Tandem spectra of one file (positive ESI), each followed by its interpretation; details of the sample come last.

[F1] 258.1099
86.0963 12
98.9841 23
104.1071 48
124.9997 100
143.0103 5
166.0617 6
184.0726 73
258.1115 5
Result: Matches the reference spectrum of Glycero-3-phosphocholine. Formula C8H20NO6P, ion [M+H]+, structure C[N+](C)(C)CCOP(=O)([O-])OCC(O)CO. Belongs to Lipids and lipid-like molecules > Glycerophospholipids. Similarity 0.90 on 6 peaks. RT 17 s.
Peaks: m/z 86.0963 C5H12N+; m/z 98.9841 H4O4P+; m/z 104.1071 C5H14NO+ choline; m/z 124.9997 C2H6O4P+; m/z 184.0726 C5H15NO4P+ phosphocholine head group; m/z 258.1115 precursor

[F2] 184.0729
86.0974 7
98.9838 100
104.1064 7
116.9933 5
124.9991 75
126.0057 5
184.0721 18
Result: Level 3: C5H14NO4P | [M+H]+ | Phosphocholine or isomer | [N+](C)(C)(C)CCOP(=O)([O-])O. Class: Organic nitrogen compounds > Organonitrogen compounds. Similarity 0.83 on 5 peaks. May be an in-source fragment of F1. RT 19 s.
Peaks: m/z 86.0974 C5H12N+ loss of H3PO4; m/z 98.9838 H4O4P+ loss of C5H11N; m/z 104.1064 C5H14NO+ loss of HPO3; m/z 124.9991 C2H6O4P+ loss of C3H9N; m/z 184.0721 precursor

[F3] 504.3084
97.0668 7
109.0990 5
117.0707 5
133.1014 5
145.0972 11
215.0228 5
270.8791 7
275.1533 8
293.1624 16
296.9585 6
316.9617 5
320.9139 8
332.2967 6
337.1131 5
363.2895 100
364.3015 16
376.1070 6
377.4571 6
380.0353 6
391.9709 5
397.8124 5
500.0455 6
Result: LPE 20:3, C25H46NO7P, [M+H]+; lysophosphatidylethanolamine by its class-specific fragments. RT 385 s.
Peaks: m/z 117.0707 C9H9+; m/z 133.1014 C10H13+; m/z 293.1624 C16H23NO4+•; m/z 363.2895 C23H39O3+

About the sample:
Source: Homo sapiens
Acquired on: maXis
Clinical group: healthy
Material: breast milk
Method: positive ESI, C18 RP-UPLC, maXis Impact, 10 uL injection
Extract: methanol-water (4:1)
Keywords: breast milk, GNPS, SEED CMI
